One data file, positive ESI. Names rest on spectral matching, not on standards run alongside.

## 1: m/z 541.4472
265.2532;1.000 C18H33O+,
241.2166;0.875 C15H29O2+,
223.2056;0.795 C15H27O+,
255.2321;0.793 C16H31O2+,
539.4284;0.747,
157.1227;0.689 C9H17O2+,
237.2212;0.666 C16H29O+,
205.1950;0.660 C15H25+,
167.1432;0.568 C11H19O+,
219.2108;0.528 C16H27+,
149.1330;0.477 C11H17+,
181.1600;0.419,
163.1482;0.393 C12H19+,
247.2448;0.379,
153.1275;0.350 C10H17O+,
171.1400;0.199,
266.2599;0.188,
185.1528;0.185 C11H21O2+,
242.2221;0.143,
256.2374;0.138,
403.3595;0.129,
238.2234;0.121,
199.1707;0.120,
224.2111;0.120,
165.1624;0.115,
538.4092;0.110,
177.1623;0.103,
206.1983;0.092
Annotation: C32H61O6+; most likely C32H60O6 as [M+H]+. No structure assigned. Likely class: Fatty Acyls. RT = 6.5 min

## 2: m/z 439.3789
245.2270;1.000,
263.2377;0.767 C18H31O+ (C9H20O3 lost),
147.1169;0.488 C11H15+,
161.1326;0.455 C12H17+,
175.1481;0.326 C13H19+,
163.1482;0.279 C12H19+,
149.1329;0.274 C11H17+,
151.1117;0.235 C10H15O+,
189.1639;0.219 C14H21+,
246.2305;0.201,
165.1274;0.200 C11H17O+,
179.1798;0.174 C13H23+,
179.1433;0.173 C12H19O+,
264.2415;0.148,
165.1640;0.140 C12H21+,
151.1480;0.138 C11H19+,
193.1587;0.134 C13H21O+,
181.1591;0.132 C12H21O+,
221.2268;0.110 C16H29+,
219.2108;0.101 C16H27+,
167.1435;0.094 C11H19O+,
153.1274;0.091 C10H17O+,
207.1743;0.087 C14H23O+,
177.1643;0.074 C13H21+,
203.1794;0.070 C15H23+,
162.1361;0.062,
148.1199;0.062,
176.1514;0.052
Annotation: C27H50O4, seen as [M+H]+. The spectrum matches Ricinoleic acid-C9:0, CCCCCCCCC(=O)OC(CC=CCCCCCCCC(=O)O)CCCCCC (MSI level 2). Chain, branch and double-bond positions are not determined. RT = 6.5 min

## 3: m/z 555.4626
153.1278;1.000 C10H17O+,
265.2526;0.444 C18H33O+,
171.1389;0.318,
247.2427;0.221 C18H31+,
149.1310;0.180,
154.1308;0.145,
552.4299;0.139,
177.1643;0.132 C13H21+,
167.1437;0.121 C11H19O+,
237.2208;0.119 C16H29O+,
552.6407;0.117,
223.2060;0.104 C15H27O+,
266.2577;0.101,
255.2352;0.095,
163.1482;0.090 C12H19+,
195.1757;0.081,
241.2165;0.076 C15H29O2+,
428.3948;0.068,
417.3681;0.062,
151.1476;0.055 C11H19+,
150.1377;0.054,
219.2112;0.051 C16H27+,
185.1558;0.048,
157.1266;0.048,
553.2763;0.047,
263.2399;0.043,
282.2834;0.043,
205.1926;0.042
Annotation: C33H63O6+; most likely C33H62O6 as [M+H]+. No structure assigned. Likely class: Fatty Acyls. RT = 6.7 min

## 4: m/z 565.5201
265.2533;1.000 C18H33O+,
247.2405;0.405 C18H31+,
149.1326;0.279 C11H17+,
562.4471;0.250,
563.4484;0.245,
266.2565;0.238,
163.1474;0.209 C12H19+,
167.1449;0.161,
529.4964;0.156 C36H65O2+ (2 H2O lost),
267.2687;0.145 C18H35O+,
268.2672;0.135,
153.1272;0.132 C10H17O+,
283.2661;0.121,
253.2539;0.115,
177.1632;0.111 C13H21+,
205.1934;0.104,
282.2804;0.091,
181.1582;0.086 C12H21O+,
191.1752;0.085,
254.2504;0.082,
195.1747;0.082 C13H23O+,
248.2463;0.074,
165.1659;0.072,
209.1919;0.072,
213.1873;0.065,
324.3318;0.065,
185.1558;0.060,
223.2084;0.060
Annotation: Ion formula C36H69O4+; adduct and structure open. Likely class: Fatty Acyls. RT = 6.8 min

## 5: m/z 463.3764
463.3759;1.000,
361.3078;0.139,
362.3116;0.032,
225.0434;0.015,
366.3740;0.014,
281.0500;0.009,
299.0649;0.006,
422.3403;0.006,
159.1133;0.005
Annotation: C27H52NaO4+; most likely C27H52O4 as [M+Na]+. No structure assigned. Likely class: Fatty Acyls. Another ion of the same compound would help confirm this. RT = 6.9 min

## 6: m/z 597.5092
241.2169;1.000 C15H29O2+,
223.2071;0.887,
310.3112;0.672,
263.2368;0.550 C18H31O+,
157.1229;0.435 C9H17O2+,
245.2269;0.420 C18H29+,
205.1955;0.417 C15H25+,
149.1318;0.317 C11H17+,
499.4502;0.302 C34H59O2+ (C2H10O4 lost),
153.1276;0.297 C10H17O+,
311.3127;0.292,
517.4626;0.285 C34H61O3+ (C2H8O3 lost),
594.4706;0.259,
163.1484;0.258 C12H19+,
597.5058;0.227 C36H69O6+ (precursor),
177.1645;0.193,
224.2086;0.190,
268.2615;0.189,
171.1384;0.171 C10H19O2+,
242.2202;0.166,
195.1736;0.161 C13H23O+,
264.2434;0.157,
265.2542;0.157,
595.4844;0.151,
485.4385;0.145,
161.1331;0.145 C12H17+,
237.2229;0.143,
175.1470;0.132 C13H19+
Annotation: Ion formula C36H69O6+; adduct and structure open. RT = 7.5 min

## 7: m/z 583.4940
167.1432;1.000 C11H19O+,
149.1327;0.838 C11H17+,
153.1272;0.353 C10H17O+,
199.1695;0.344 C12H23O2+,
185.1530;0.243 C11H21O2+,
171.1376;0.185 C10H19O2+,
168.1470;0.168,
205.1957;0.163 C15H25+,
255.2315;0.162 C16H31O2+,
241.2166;0.160 C15H29O2+,
237.2226;0.156,
181.1592;0.135 C12H21O+,
195.1747;0.127 C13H23O+,
163.1483;0.123 C12H19+,
223.2059;0.122 C15H27O+,
219.2091;0.087,
150.1355;0.087,
177.1630;0.072 C13H21+,
265.2507;0.065,
233.2282;0.050,
256.2344;0.048,
251.2335;0.045,
581.4803;0.043,
157.1248;0.042,
224.2133;0.039,
247.2388;0.038,
254.2456;0.036,
154.1321;0.035
Annotation: C35H67O6+; most likely C35H66O6 as [M+H]+. No structure assigned. Likely class: Fatty Acyls. RT = 7.7 min

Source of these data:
Acquired on: maXis
Run type: standard
Method: LC-MS/MS, maXis Q-ToF, positive mode
Material: synthetic acyl ester mixture with fatty acid C5:0
Title: Synthetic mixtures of acyl esters
